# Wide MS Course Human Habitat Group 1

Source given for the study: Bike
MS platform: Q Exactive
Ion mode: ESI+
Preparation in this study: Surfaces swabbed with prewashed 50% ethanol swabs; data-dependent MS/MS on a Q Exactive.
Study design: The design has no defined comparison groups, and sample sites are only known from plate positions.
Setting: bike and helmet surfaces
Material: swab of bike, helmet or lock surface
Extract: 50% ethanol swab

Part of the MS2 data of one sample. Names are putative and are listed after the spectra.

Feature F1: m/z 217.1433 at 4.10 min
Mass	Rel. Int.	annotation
79.0548	14	C6H7+ (C5H14O4 lost)
81.0704	15	C6H9+ (C5H12O4 lost)
83.0861	25	C6H11+ (C5H10O4 lost)
93.0713	19
95.0860	11	C7H11+ (C4H10O4 lost)
97.1016	82	C7H13+ (C4H8O4 lost)
105.0704	9	C8H9+ (C3H12O4 lost)
107.0859	42	C8H11+ (C3H10O4 lost)
109.1017	9	C8H13+ (C3H8O4 lost)
125.0963	100
126.0995	11
131.0856	9	C10H11+ (CH10O4 lost)
135.0804	30
153.0931	26
159.1168	28
163.1504	8
171.1405	9
173.0123	12
173.1350	10
183.1168	12
201.1274	14
217.1466	43
Feature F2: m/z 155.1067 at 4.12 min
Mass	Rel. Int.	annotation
81.0341	10	C5H5O+ (C4H10O lost)
81.0705	11	C6H9+ (C3H6O2 lost)
93.0704	6	C7H9+ (C2H6O2 lost)
95.0496	12	C6H7O+ (C3H8O lost)
95.0860	16	C7H11+ (C2H4O2 lost)
99.0445	6	C5H7O2+ (C4H8 lost)
109.1015	100	C8H13+ (CH2O2 lost)
110.1048	11
113.9639	4
137.0961	13	C9H13O+ (H2O lost)
155.1066	4	C9H15O2+ (precursor)
Feature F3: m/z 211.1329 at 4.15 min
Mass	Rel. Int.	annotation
79.0548	25	C6H7+ (C6H12O3 lost)
81.0341	100	C5H5O+ (C7H14O2 lost)
81.0705	33	C6H9+ (C6H10O3 lost)
83.0497	32	C5H7O+ (C7H12O2 lost)
83.0861	53	C6H11+ (C6H8O3 lost)
91.0547	25	C7H7+ (C5H12O3 lost)
93.0704	27	C7H9+ (C5H10O3 lost)
95.0496	50	C6H7O+ (C6H12O2 lost)
95.0860	25	C7H11+ (C5H8O3 lost)
99.0445	24	C5H7O2+ (C7H12O lost)
105.0339	28	C7H5O+ (C5H14O2 lost)
105.0703	29	C8H9+ (C4H10O3 lost)
107.0858	24	C8H11+ (C4H8O3 lost)
111.0807	24	C7H11O+ (C5H8O2 lost)
119.0858	31	C9H11+ (C3H8O3 lost)
133.1012	31	C10H13+ (C2H6O3 lost)
147.1168	34	C11H15+ (CH2O2 + H2O lost)
149.0597	46	C9H9O2+ (C3H10O lost)
157.1011	32	C12H13+ (3 H2O lost)
175.1116	39	C12H15O+ (2 H2O lost)
193.1223	87	C12H17O2+ (H2O lost)
211.1361	41
Feature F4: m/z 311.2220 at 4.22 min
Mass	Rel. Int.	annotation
81.0704	33	C6H9+
83.0861	23	C6H11+
93.0703	31	C7H9+
95.0496	24	C6H7O+
95.0860	48	C7H11+
97.1016	22	C7H13+
99.0808	38	C6H11O+
107.0859	31	C8H11+
109.1015	39	C8H13+
119.0858	25	C9H11+ (C9H20O4 lost)
121.1013	23	C9H13+ (C9H18O4 lost)
123.0806	22
125.0962	36
133.1013	29	C10H13+ (C8H18O4 lost)
137.0961	21	C9H13O+ (C9H18O3 lost)
139.1135	27
151.1117	29	C10H15O+ (C8H16O3 lost)
155.1087	28
163.1116	29	C11H15O+ (C7H16O3 lost)
275.2002	44	C18H27O2+ (2 H2O lost)
293.2106	100	C18H29O3+ (H2O lost)
294.2138	27
Feature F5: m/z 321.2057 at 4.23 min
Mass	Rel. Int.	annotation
81.0705	20	C6H9+
85.0654	13	C5H9O+
93.0704	17	C7H9+
95.0496	12	C6H7O+
95.0859	18	C7H11+
99.0444	15	C5H7O2+
105.0702	12	C8H9+
107.0858	25	C8H11+
109.0651	14	C7H9O+
109.1015	12	C8H13+
119.0871	15
121.1014	16	C9H13+
123.0807	17
125.0962	13
133.1012	15	C10H13+ (C9H16O4 lost)
135.0806	11
147.1167	14	C11H15+ (C8H14O4 lost)
151.1118	11	C10H15O+ (C9H14O3 lost)
159.1189	11
285.1845	17
303.2001	17
321.2092	100	C19H29O4+ (precursor)
Feature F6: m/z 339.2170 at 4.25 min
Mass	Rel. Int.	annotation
81.0704	53	C6H9+
93.0703	55	C7H9+
95.0859	63	C7H11+
107.0858	58	C8H11+
109.0663	44
109.1015	44	C8H13+
111.0808	38	C7H11O+
121.1012	38	C9H13+
123.0806	52
125.0977	34
133.1014	35	C10H13+
137.0597	45	C8H9O2+
139.0753	37	C8H11O2+
147.1167	42	C11H15+ (C8H16O5 lost)
151.0774	34
153.0910	38	C9H13O2+ (C10H18O3 lost)
207.1377	42	C13H19O2+ (C6H12O3 lost)
267.1733	37	C19H23O+ (H8O4 lost)
275.2003	36	C18H27O2+ (CH2O2 + H2O lost)
285.1844	95	C19H25O2+ (3 H2O lost)
303.1951	100	C19H27O3+ (2 H2O lost)
321.2121	56
Feature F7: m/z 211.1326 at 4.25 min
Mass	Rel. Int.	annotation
81.0704	33	C6H9+ (C6H10O3 lost)
83.0861	26	C6H11+ (C6H8O3 lost)
93.0703	33	C7H9+ (C5H10O3 lost)
95.0497	26	C6H7O+ (C6H12O2 lost)
95.0860	50	C7H11+ (C5H8O3 lost)
99.0445	54	C5H7O2+ (C7H12O lost)
105.0338	58	C7H5O+ (C5H14O2 lost)
105.0702	48	C8H9+ (C4H10O3 lost)
107.0858	92	C8H11+ (C4H8O3 lost)
109.1015	31	C8H13+ (C4H6O3 lost)
111.0443	43	C6H7O2+ (C6H12O lost)
119.0857	47	C9H11+ (C3H8O3 lost)
121.1013	31	C9H13+ (C3H6O3 lost)
133.1013	50	C10H13+ (C2H6O3 lost)
135.1168	63	C10H15+ (C2H4O3 lost)
137.0960	37	C9H13O+ (C3H6O2 lost)
149.0597	100	C9H9O2+ (C3H10O lost)
153.0909	41	C9H13O2+ (C3H6O lost)
175.1481	67
193.1223	35	C12H17O2+ (H2O lost)
193.1586	31
211.1360	43
Feature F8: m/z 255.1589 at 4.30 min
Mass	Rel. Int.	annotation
79.0548	13	C6H7+ (C8H16O4 lost)
81.0704	28	C6H9+ (C8H14O4 lost)
83.0862	13	C6H11+ (C8H12O4 lost)
93.0704	31	C7H9+ (C7H14O4 lost)
95.0860	36	C7H11+ (C7H12O4 lost)
99.0809	13	C6H11O+ (C8H12O3 lost)
105.0714	26
107.0858	60	C8H11+ (C6H12O4 lost)
109.1015	37	C8H13+ (C6H10O4 lost)
119.0858	23	C9H11+ (C5H12O4 lost)
121.1028	28
125.0963	16
133.1013	23	C10H13+ (C4H10O4 lost)
135.1168	39	C10H15+ (C4H8O4 lost)
137.0961	16	C9H13O+ (C5H10O3 lost)
139.0755	16	C8H11O2+ (C6H12O2 lost)
149.1326	13	C11H17+ (C3H6O4 lost)
175.1481	41	C13H19+ (CH4O4 lost)
193.1588	23	C13H21O+ (CH2O3 lost)
195.1378	100	C12H19O2+ (C2H4O2 lost)
196.1413	15
237.1886	13
Feature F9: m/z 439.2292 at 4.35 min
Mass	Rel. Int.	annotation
81.0705	3	C6H9+
91.0546	2	C7H7+
93.0704	4	C7H9+
95.0859	5	C7H11+
97.1015	5	C7H13+
107.0858	5	C8H11+
109.0651	2	C7H9O+
109.1014	8	C8H13+
119.0858	3	C9H11+
121.1014	2	C9H13+
125.0962	7
133.1012	7	C10H13+
151.1116	5	C10H15O+
189.1119	4	C9H17O4+
195.0990	5	C9H16NaO3+
211.0940	10	C9H16NaO4+
227.1270	4	C12H19O4+
229.1467	2
251.1251	7	C12H20NaO4+ (C9H16O4 lost)
253.1431	3	C14H21O4+ (C7H15NaO4 lost)
267.1199	8	C12H20NaO5+ (C9H16O3 lost)
439.2293	100	C21H36NaO8+ (precursor)
Feature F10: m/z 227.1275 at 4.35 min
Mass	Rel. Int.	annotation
79.0556	12
81.0704	32	C6H9+ (C6H10O4 lost)
83.0860	31	C6H11+ (C6H8O4 lost)
85.0653	12	C5H9O+ (C7H10O3 lost)
93.0703	24	C7H9+ (C5H10O4 lost)
95.0859	32	C7H11+ (C5H8O4 lost)
97.0651	12	C6H9O+ (C6H10O3 lost)
97.1016	43	C7H13+ (C5H6O4 lost)
107.0858	38	C8H11+ (C4H8O4 lost)
109.1014	78	C8H13+ (C4H6O4 lost)
111.0807	17	C7H11O+ (C5H8O3 lost)
121.1013	23	C9H13+ (C3H6O4 lost)
123.0805	16
125.0962	61
149.0122	12
151.1116	15	C10H15O+ (C2H4O3 lost)
163.1480	23
173.1192	15
173.1347	17
189.1120	27	C9H17O4+ (C3H2 lost)
209.1568	15
227.1275	100	C12H19O4+ (precursor)
Feature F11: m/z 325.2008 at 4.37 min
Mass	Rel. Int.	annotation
79.0549	47	C6H7+
81.0705	81	C6H9+
83.0497	57	C5H7O+
93.0703	80	C7H9+
95.0506	47
95.0859	82	C7H11+
99.0444	60	C5H7O2+
99.0808	52
107.0858	100	C8H11+
109.0651	71	C7H9O+
109.1015	77	C8H13+
119.0858	51	C9H11+
121.1013	61	C9H13+
123.0806	67
125.0963	55
133.1013	54	C10H13+ (C8H16O5 lost)
137.0596	43	C8H9O2+ (C10H20O3 lost)
137.0961	58	C9H13O+ (C9H16O4 lost)
153.0912	47	C9H13O2+ (C9H16O3 lost)
289.1790	70
307.1956	55
325.2044	56	C18H29O5+ (precursor)
Feature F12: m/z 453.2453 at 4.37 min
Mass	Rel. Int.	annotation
79.0548	9	C6H7+
81.0704	13	C6H9+
83.0861	11	C6H11+
93.0703	17	C7H9+
95.0859	19	C7H11+
97.1016	24	C7H13+
99.0444	9	C5H7O2+
107.0859	23	C8H11+
109.1015	16	C8H13+
119.0858	11	C9H11+
121.1013	13	C9H13+
125.0962	32
135.1169	32	C10H15+
145.1012	17	C11H13+
163.1116	46	C11H15O+
181.1221	13	C11H17O2+
189.1121	15	C9H17O4+
209.1185	21
227.1275	78	C12H19O4+
228.1308	13
265.1409	12	C13H22NaO4+ (C9H16O4 lost)
453.2448	100	C22H38NaO8+ (precursor)
Feature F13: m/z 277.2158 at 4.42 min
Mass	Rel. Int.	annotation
81.0704	85	C6H9+ (C12H20O2 lost)
91.0547	59	C7H7+ (C11H22O2 lost)
93.0704	71	C7H9+ (C11H20O2 lost)
95.0859	84	C7H11+ (C11H18O2 lost)
99.0445	56	C5H7O2+ (C13H22 lost)
105.0702	71	C8H9+ (C10H20O2 lost)
107.0859	81	C8H11+ (C10H18O2 lost)
109.0650	47	C7H9O+ (C11H20O lost)
109.1014	63	C8H13+ (C10H16O2 lost)
117.0700	37	C9H9+ (C9H20O2 lost)
119.0871	53
121.1014	68	C9H13+ (C9H16O2 lost)
123.0806	41
125.0962	100
133.1012	55	C10H13+ (C8H16O2 lost)
135.1168	61	C10H15+ (C8H14O2 lost)
145.1011	39	C11H13+ (C7H16O2 lost)
147.1167	40	C11H15+ (C7H14O2 lost)
149.0254	35
149.1324	60	C11H17+ (C7H12O2 lost)
151.1117	43	C10H15O+ (C8H14O lost)
233.1327	43
Feature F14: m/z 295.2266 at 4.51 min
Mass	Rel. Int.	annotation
81.0704	40	C6H9+
93.0703	28	C7H9+
95.0859	56	C7H11+
99.0444	22	C5H7O2+ (C13H24O lost)
99.0808	14	C6H11O+ (C12H20O2 lost)
107.0858	44	C8H11+ (C10H20O3 lost)
109.0651	15	C7H9O+ (C11H22O2 lost)
109.1014	28	C8H13+ (C10H18O3 lost)
111.0807	17	C7H11O+ (C11H20O2 lost)
119.0856	16	C9H11+ (C9H20O3 lost)
121.1013	65	C9H13+ (C9H18O3 lost)
123.0805	34
125.0962	30
133.1011	15	C10H13+ (C8H18O3 lost)
135.1168	28	C10H15+ (C8H16O3 lost)
137.1324	19	C10H17+ (C8H14O3 lost)
139.1116	15	C9H15O+ (C9H16O2 lost)
149.1324	30	C11H17+ (C7H14O3 lost)
177.1637	100	C13H21+ (C5H10O3 lost)
178.1670	17
201.1636	14	C15H21+ (C3H10O3 lost)
277.2203	16
Feature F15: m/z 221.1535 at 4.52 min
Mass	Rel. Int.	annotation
79.0548	7	C6H7+ (C8H14O2 lost)
81.0704	18	C6H9+ (C8H12O2 lost)
93.0703	20	C7H9+ (C7H12O2 lost)
95.0859	12	C7H11+ (C7H10O2 lost)
105.0702	17	C8H9+ (C6H12O2 lost)
107.0858	32	C8H11+ (C6H10O2 lost)
119.0856	18	C9H11+ (C5H10O2 lost)
121.1013	8	C9H13+ (C5H8O2 lost)
123.0805	6
133.1012	12	C10H13+ (C4H8O2 lost)
143.0854	8	C11H11+ (C3H10O2 lost)
147.1168	6	C11H15+ (C3H6O2 lost)
159.1167	17	C12H15+ (C2H6O2 lost)
161.1323	100	C12H17+ (C2H4O2 lost)
162.1358	14
165.0908	9	C10H13O2+ (C4H8 lost)
175.1479	13	C13H19+ (CH2O2 lost)
185.1324	33	C14H17+ (2 H2O lost)
186.1357	7
203.1429	43	C14H19O+ (H2O lost)
204.1463	9
221.1534	77	C14H21O2+ (precursor)
Feature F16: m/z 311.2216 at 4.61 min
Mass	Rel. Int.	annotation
81.0704	18	C6H9+
83.0861	11	C6H11+
93.0702	17	C7H9+
95.0859	22	C7H11+
99.0444	16	C5H7O2+
99.0808	12	C6H11O+
107.0857	18	C8H11+
109.1014	18	C8H13+
111.0443	17	C6H7O2+
121.1012	16	C9H13+ (C9H18O4 lost)
123.0804	12
125.0962	16
127.1117	30	C8H15O+ (C10H16O3 lost)
155.1064	28	C9H15O2+ (C9H16O2 lost)
165.1272	13	C11H17O+ (C7H14O3 lost)
209.1170	100	C12H17O3+ (C6H14O lost)
210.1206	18
237.1118	76
238.1152	15
255.1220	17
275.2000	14	C18H27O2+ (2 H2O lost)
293.2156	22
Feature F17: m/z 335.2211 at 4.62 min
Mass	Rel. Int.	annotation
81.0705	15	C6H9+
85.0653	14	C5H9O+
93.0703	18	C7H9+
95.0859	21	C7H11+
99.0809	9
105.0703	10	C8H9+
107.0858	18	C8H11+
109.1016	12	C8H13+
111.0806	11	C7H11O+
119.0856	11	C9H11+
121.1014	12	C9H13+
123.0807	12
125.0962	23
133.1011	15	C10H13+
135.0805	9
135.1168	10	C10H15+
145.1012	9	C11H13+ (C9H18O4 lost)
147.1169	10	C11H15+ (C9H16O4 lost)
149.0960	10	C10H13O+ (C10H18O3 lost)
151.1116	14	C10H15O+ (C10H16O3 lost)
317.2098	14	C20H29O3+ (H2O lost)
335.2190	100	C20H31O4+ (precursor)
Feature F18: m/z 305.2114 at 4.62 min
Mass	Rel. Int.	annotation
81.0705	78	C6H9+
93.0703	97	C7H9+
95.0859	90	C7H11+
105.0714	61
107.0859	100	C8H11+ (C11H18O3 lost)
109.1014	62	C8H13+ (C11H16O3 lost)
111.0820	40
119.0856	54	C9H11+ (C10H18O3 lost)
121.1014	55	C9H13+ (C10H16O3 lost)
133.1011	56	C10H13+ (C9H16O3 lost)
135.0805	54
135.1185	40
145.1012	55	C11H13+ (C8H16O3 lost)
147.1167	60	C11H15+ (C8H14O3 lost)
151.1118	42	C10H15O+ (C9H14O2 lost)
159.1166	46	C12H15+ (C7H14O3 lost)
161.1324	77	C12H17+ (C7H12O3 lost)
173.1323	41	C13H17+ (C6H12O3 lost)
229.1946	51	C17H25+ (C2H4O3 lost)
264.2327	41
287.2058	65
305.2145	66	C19H29O3+ (precursor)
Feature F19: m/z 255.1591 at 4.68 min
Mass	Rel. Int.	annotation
79.0548	6	C6H7+ (C8H16O4 lost)
81.0704	7	C6H9+ (C8H14O4 lost)
83.0860	4	C6H11+ (C8H12O4 lost)
93.0703	10	C7H9+ (C7H14O4 lost)
95.0859	17	C7H11+ (C7H12O4 lost)
107.0858	12	C8H11+ (C6H12O4 lost)
119.0857	6	C9H11+ (C5H12O4 lost)
121.1012	9	C9H13+ (C5H10O4 lost)
135.1168	36	C10H15+ (C4H8O4 lost)
136.1201	5
145.1011	17	C11H13+ (C3H10O4 lost)
163.1116	56	C11H15O+ (C3H8O3 lost)
164.1149	8
181.1221	12	C11H17O2+ (C3H6O2 lost)
209.1167	4	C12H17O3+ (C2H6O lost)
227.1275	100	C12H19O4+ (C2H4 lost)
228.1309	18
Feature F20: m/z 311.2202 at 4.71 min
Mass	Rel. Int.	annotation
79.0548	29	C6H7+
81.0704	67	C6H9+
83.0861	34	C6H11+
87.0446	37	C4H7O2+
93.0703	62	C7H9+
95.0496	33	C6H7O+
95.0860	100	C7H11+
99.0444	71	C5H7O2+
99.0809	32	C6H11O+
107.0859	46	C8H11+
109.1014	56	C8H13+
111.0808	34	C7H11O+
119.0857	32	C9H11+ (C9H20O4 lost)
121.1012	40	C9H13+ (C9H18O4 lost)
123.0806	35
125.0962	38
127.1118	53	C8H15O+ (C10H16O3 lost)
133.1012	41	C10H13+ (C8H18O4 lost)
137.0960	45	C9H13O+ (C9H18O3 lost)
155.1065	88	C9H15O2+ (C9H16O2 lost)
275.2000	54	C18H27O2+ (2 H2O lost)
293.2104	87	C18H29O3+ (H2O lost)
Feature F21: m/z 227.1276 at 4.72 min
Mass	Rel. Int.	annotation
79.0548	16	C6H7+ (C6H12O4 lost)
81.0705	30	C6H9+ (C6H10O4 lost)
83.0861	26	C6H11+ (C6H8O4 lost)
93.0704	27	C7H9+ (C5H10O4 lost)
95.0860	50	C7H11+ (C5H8O4 lost)
97.1016	23	C7H13+ (C5H6O4 lost)
99.0807	14	C6H11O+ (C6H8O3 lost)
107.0858	29	C8H11+ (C4H8O4 lost)
109.1014	85	C8H13+ (C4H6O4 lost)
119.0857	15	C9H11+ (C3H8O4 lost)
121.1028	27
123.0807	17
125.0962	30
135.1168	56	C10H15+ (C2H4O4 lost)
145.1012	21	C11H13+ (CH6O4 lost)
151.1117	17	C10H15O+ (C2H4O3 lost)
163.1115	53	C11H15O+ (CH2O2 + H2O lost)
173.1194	14
181.1222	13	C11H17O2+ (CH2O2 lost)
191.1794	16
209.1568	16
227.1274	100	C12H19O4+ (precursor)
Feature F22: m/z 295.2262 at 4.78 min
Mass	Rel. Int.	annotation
81.0704	16	C6H9+
83.0497	6	C5H7O+
83.0861	6	C6H11+
93.0703	11	C7H9+
95.0859	18	C7H11+
99.0808	12	C6H11O+ (C12H20O2 lost)
105.0701	8	C8H9+ (C10H22O3 lost)
107.0858	13	C8H11+ (C10H20O3 lost)
109.1015	15	C8H13+ (C10H18O3 lost)
111.0808	6	C7H11O+ (C11H20O2 lost)
119.0857	7	C9H11+ (C9H20O3 lost)
121.1014	10	C9H13+ (C9H18O3 lost)
123.0807	8
125.0962	8
133.0648	100	C9H9O+ (C9H22O2 lost)
133.1012	8	C10H13+ (C8H18O3 lost)
135.1168	9	C10H15+ (C8H16O3 lost)
137.0962	6	C9H13O+ (C9H18O2 lost)
151.1116	15	C10H15O+ (C8H16O2 lost)
163.1117	7	C11H15O+ (C7H16O2 lost)
167.1064	6	C10H15O2+ (C8H16O lost)
277.2206	15
Feature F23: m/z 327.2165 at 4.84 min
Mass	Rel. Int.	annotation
81.0704	24	C6H9+
83.0497	26	C5H7O+
83.0860	24	C6H11+
93.0703	20	C7H9+
95.0859	24	C7H11+
97.0652	11	C6H9O+
97.1016	15	C7H13+
98.9846	26
99.0444	25	C5H7O2+
101.0601	93	C5H9O2+
107.0858	23	C8H11+
109.1014	14	C8H13+
111.0443	100	C6H7O2+
111.0807	13	C7H11O+
121.1013	18	C9H13+
125.0962	15
129.0547	59	C6H9O3+ (C12H22O2 lost)
135.1166	9	C10H15+ (C8H16O5 lost)
147.0651	29	C6H11O4+ (C12H20O lost)
163.1479	41	C12H19+ (C6H12O5 lost)
181.1585	29	C12H21O+ (C6H10O4 lost)
199.1687	10	C12H23O2+ (C6H8O3 lost)
Feature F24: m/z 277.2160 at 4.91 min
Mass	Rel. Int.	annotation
79.0548	45	C6H7+ (C12H22O2 lost)
81.0704	100	C6H9+ (C12H20O2 lost)
91.0547	43	C7H7+ (C11H22O2 lost)
93.0703	97	C7H9+ (C11H20O2 lost)
95.0859	99	C7H11+ (C11H18O2 lost)
105.0702	60	C8H9+ (C10H20O2 lost)
107.0858	86	C8H11+ (C10H18O2 lost)
109.0650	30	C7H9O+ (C11H20O lost)
109.1014	73	C8H13+ (C10H16O2 lost)
119.0857	62	C9H11+ (C9H18O2 lost)
121.1013	76	C9H13+ (C9H16O2 lost)
125.0977	27
131.0855	32	C10H11+ (C8H18O2 lost)
133.1012	62	C10H13+ (C8H16O2 lost)
135.1168	58	C10H15+ (C8H14O2 lost)
145.1011	29	C11H13+ (C7H16O2 lost)
147.1169	44	C11H15+ (C7H14O2 lost)
149.0232	30
149.0960	33	C10H13O+ (C8H16O lost)
149.1323	48	C11H17+ (C7H12O2 lost)
161.1322	26	C12H17+ (C6H12O2 lost)
259.2049	31	C18H27O+ (H2O lost)
Feature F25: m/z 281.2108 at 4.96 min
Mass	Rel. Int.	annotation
79.0549	13	C6H7+
81.0705	31	C6H9+
83.0861	16	C6H11+ (C11H18O3 lost)
93.0704	22	C7H9+ (C10H20O3 lost)
95.0496	17	C6H7O+ (C11H22O2 lost)
95.0860	34	C7H11+ (C10H18O3 lost)
97.1016	19	C7H13+ (C10H16O3 lost)
99.0445	14
99.0808	30
105.0703	12	C8H9+ (C9H20O3 lost)
107.0859	24	C8H11+ (C9H18O3 lost)
109.1014	29	C8H13+ (C9H16O3 lost)
119.0858	13	C9H11+ (C8H18O3 lost)
121.1029	17
125.0962	14
135.1168	13	C10H15+ (C7H14O3 lost)
137.0963	20	C9H13O+ (C8H16O2 lost)
147.1168	12	C11H15+ (C6H14O3 lost)
151.1117	39	C10H15O+ (C7H14O2 lost)
263.2004	67	C17H27O2+ (H2O lost)
264.2039	17
281.2108	100	C17H29O3+ (precursor)

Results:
F1 (217.1433): Ion formula C11H21O4+; adduct and structure open.
F2 (155.1067): Ion formula C9H15O2+; adduct and structure open. (p = 1.00)
F3 (211.1329): Ion formula C12H19O3+; adduct and structure open. (p = 1.00)
F4 (311.2220): Ion formula C18H31O4+; adduct and structure open.
F5 (321.2057): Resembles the [M+H-H2O]+ spectrum of FA 18:3;O2 (m/z 293.2111); the precursor differs by +CO. That gives C19H29O4+. The scaffold is a hypothesis.
F6 (339.2170): Ion formula C19H31O5+; adduct and structure open.
F7 (211.1326): C12H19O3+; most likely C12H18O3 as [M+H]+. No structure assigned.
F8 (255.1589): C14H23O4+; most likely C14H22O4 as [M+H]+. No structure assigned.
Possible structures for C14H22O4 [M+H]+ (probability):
  5% [(2E,6E)-8-acetyloxy-3,7-dimethylocta-2,6-dienyl] acetate, CC(=O)OCC=C(C)CCC=C(C)COC(C)=O
  4% [(2E)-4-acetyloxy-2,5,5-trimethylhepta-2,6-dienyl] acetate, C=CC(C)(C)C(C=C(C)COC(C)=O)OC(C)=O
  3% [(2E)-1-acetyloxy-3,7-dimethylocta-2,6-dienyl] acetate, CC(=O)OC(C=C(C)CCC=C(C)C)OC(C)=O
  88% something else
F9 (439.2292): C21H36NaO8+; most likely C21H36O8 as [M+Na]+. No structure assigned. (p = 0.97)
F10 (227.1275): Ion formula C12H19O4+; adduct and structure open. (p = 0.99)
F11 (325.2008): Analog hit: FA 18:3;O2 | [M+H-H2O]+ | delta +31.9898 | +O2. Ion formula C18H29O5+. Treat the relationship as a lead only.
F12 (453.2453): Ion formula C22H38NaO8+; adduct and structure open. This ion alone may not settle the call.
F13 (277.2158): Ion formula C18H29O2+; adduct and structure open. Class: Prenol lipids.
F14 (295.2266): C18H31O3+; most likely C18H30O3 as [M+H]+. No structure assigned. (p = 0.94)
F15 (221.1535): Ion formula C14H21O2+; adduct and structure open.
F16 (311.2216): Ion formula C18H31O4+; adduct and structure open. (p = 0.99)
F17 (335.2211): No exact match. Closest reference: FA 18:3;O2 ([M+H-H2O]+ 293.2111), shifted by +42.0106 (+C2H2O). Ion formula C20H31O4+. The link is tentative.
F18 (305.2114): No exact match. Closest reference: FA 18:4;O ([M+H-H2O]+ 275.2006), shifted by +30.0106 (+CH2O). That gives C19H29O3+. The scaffold is a hypothesis.
F19 (255.1591): C14H23O4+; most likely C14H22O4 as [M+H]+. No structure assigned. (p = 1.00)
F20 (311.2202): Ion formula C18H31O4+; adduct and structure open. (p = 1.00)
F21 (227.1276): Ion formula C12H19O4+; adduct and structure open.
F22 (295.2262): C18H31O3+; most likely C18H30O3 as [M+H]+. No structure assigned. (p = 0.91)
F23 (327.2165): Tentative composition C18H31O5+.
F24 (277.2160): Level 3: C18H28O2 | [M+H]+ | FA 18:4 or isomer. Compound class: fatty acid.
F25 (281.2108): Level 3: related to the [M+H]+ ion of 8-[3-oxo-2-[(E)-pent-2-enyl]cyclopenten-1-yl]octanoic acid, CCC=CCC1=C(CCCCCCCC(=O)O)CCC1=O, with -C (-12.0000 Da). That gives C17H28O3 ([M+H]+). Treat the relationship as a lead only.
